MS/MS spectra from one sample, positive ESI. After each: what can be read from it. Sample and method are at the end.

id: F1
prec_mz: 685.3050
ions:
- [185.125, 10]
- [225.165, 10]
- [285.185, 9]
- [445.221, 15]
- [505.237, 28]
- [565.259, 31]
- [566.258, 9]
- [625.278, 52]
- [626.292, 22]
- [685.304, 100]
No annotation. Observed at 344 s.

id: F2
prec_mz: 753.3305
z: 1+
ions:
- [251.178, 10]
- [311.200, 10, "C21H27O2+"]
- [513.245, 8, "C27H38NaO8+"]
- [573.269, 14, "C29H42NaO10+ loss of C6H12O6"]
- [574.273, 5]
- [633.289, 23]
- [634.295, 10]
- [693.309, 43, "C33H50NaO14+ loss of C2H4O2"]
- [694.312, 14]
- [753.330, 100, "precursor"]
Composition C35H54NaO16+; not identified further. Estimated probability 0.91. Observed at 416 s.

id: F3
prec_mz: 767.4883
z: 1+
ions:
- [119.084, 5]
- [131.085, 6, "C10H11+"]
- [201.163, 6, "C15H21+"]
- [267.216, 5]
- [311.259, 56, "C19H35O3+"]
- [312.261, 9]
- [365.265, 6]
- [595.474, 100, "C39H63O4+ loss of C3H9O6P"]
- [596.477, 43]
- [597.478, 8]
Ion C42H72O10P+, likely [M+H]+ of C42H71O10P; structure open. Class: Glycerophospholipids. Estimated probability 0.97. Observed at 514 s.

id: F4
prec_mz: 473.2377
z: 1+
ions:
- [105.070, 7, "C8H9+"]
- [117.070, 18, "C9H9+"]
- [119.085, 5, "C9H11+"]
- [131.086, 49, "C10H11+"]
- [132.090, 7]
- [145.101, 25, "C11H13+"]
- [158.109, 4]
- [173.132, 100, "C13H17+"]
- [174.136, 15]
- [233.155, 5]
Composition C23H37O10+; not identified further. Estimated probability 0.99. Observed at 318 s.

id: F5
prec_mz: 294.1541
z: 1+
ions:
- [111.010, 7]
- [115.039, 18, "C5H7O3+ loss of C7H17NO4"]
- [120.079, 6]
- [129.019, 8, "C5H5O4+ loss of C7H19NO3"]
- [133.049, 23, "C5H9O4+ loss of C7H15NO3"]
- [139.002, 20]
- [157.015, 6]
- [157.049, 100, "C7H9O4+ loss of C5H15NO3"]
- [158.052, 9]
- [167.029, 4]
Putatively Triethyl citrate (C12H20O7, [M+NH4]+): C(=O)(CC(O)(CC(=O)OCC)C(=O)OCC)OCC Regioisomers cannot be ruled out by MS2. (Organic acids and derivatives / Carboxylic acids and derivatives). Observed at 291 s.

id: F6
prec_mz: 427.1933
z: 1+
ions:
- [105.070, 11, "C8H9+"]
- [107.085, 17, "C8H11+"]
- [109.065, 9, "C7H9O+"]
- [147.117, 40, "C11H15+"]
- [247.129, 10]
- [249.109, 8, "C12H18NaO4+ loss of C7H14O5"]
- [307.151, 31, "C15H24NaO5+ loss of C4H8O4"]
- [367.172, 67, "C17H28NaO7+ loss of C2H4O2"]
- [368.176, 12]
- [427.193, 100, "precursor"]
Ion C19H32NaO9+, likely [M+Na]+ of C19H32O9; structure open. Estimated probability 0.94. Observed at 300 s.

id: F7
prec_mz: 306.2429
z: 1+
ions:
- [203.143, 19, "C14H19O+ loss of C5H13NO"]
- [204.149, 3]
- [219.175, 100, "C15H23O+ loss of C4H9NO"]
- [220.178, 18]
Composition C19H32NO2+; not identified further. Class: Benzene and substituted derivatives. Estimated probability 1.00. Observed at 307 s.

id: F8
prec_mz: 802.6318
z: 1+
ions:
- [184.074, 41, "C5H15NO4P+"]
- [195.004, 5]
- [265.252, 5, "C18H33O+"]
- [308.296, 4, "C20H38NO+"]
- [339.289, 3]
- [397.369, 3]
- [659.595, 5, "C43H79O4+ loss of C2H10NO4P"]
- [661.614, 100, "C43H81O4+ loss of C2H8NO4P"]
- [662.618, 42]
- [663.623, 10]
Composition C45H89NO8P+; not identified further. Class: Glycerophospholipids. Estimated probability 0.99. Observed at 577 s.

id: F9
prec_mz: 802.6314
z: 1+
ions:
- [146.984, 3]
- [184.073, 19, "C5H15NO4P+"]
- [265.253, 5, "C18H33O+"]
- [308.295, 5, "C20H38NO+"]
- [397.366, 4]
- [505.338, 3]
- [659.600, 3]
- [661.614, 100, "C43H81O4+ loss of C2H8NO4P"]
- [662.616, 52]
- [663.620, 11]
Composition C45H89NO8P+; not identified further. Estimated probability 0.99. Observed at 620 s.

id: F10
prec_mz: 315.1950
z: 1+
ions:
- [147.081, 10, "C10H11O+ loss of C10H16O2"]
- [149.060, 8]
- [171.080, 15, "C12H11O+ loss of C8H16O2"]
- [187.112, 100, "C13H15O+ loss of C7H12O2"]
- [188.114, 13]
- [199.111, 15, "C14H15O+ loss of C6H12O2"]
- [209.131, 10]
- [213.127, 9, "C15H17O+ loss of C5H10O2"]
- [227.144, 9, "C16H19O+ loss of C4H8O2"]
- [315.195, 18, "precursor"]
Neutral formula C20H26O3 ([M+H]+); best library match 1,4a-dimethyl-9-oxo-7-propan-2-yl-3,4,10,10a-tetrahydro-2H-phenanthrene-1-carboxylic acid, SMILES CC(C)c1ccc2c(c1)C(=O)CC1C(C)(C(=O)O)CCCC21C. Observed at 408 s.

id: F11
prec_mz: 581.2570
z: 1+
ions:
- [131.085, 10, "C10H11+"]
- [143.084, 13]
- [157.102, 9, "C12H13+"]
- [199.148, 39, "C15H19+"]
- [401.195, 20, "C21H30NaO6+ loss of C6H12O6"]
- [461.214, 35, "C23H34NaO8+ loss of C4H8O4"]
- [462.219, 10]
- [521.235, 69, "C25H38NaO10+ loss of C2H4O2"]
- [522.237, 23]
- [581.256, 100, "precursor"]
Composition C27H42NaO12+; not identified further. Estimated probability 0.97. Observed at 397 s.

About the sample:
Source given for the study: food metagenome
Acquired on: maXis
Material: food and beverage
Extract: ethanol
Method: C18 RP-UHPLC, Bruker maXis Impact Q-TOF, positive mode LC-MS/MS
Project: Global Foodomics dataset 3500
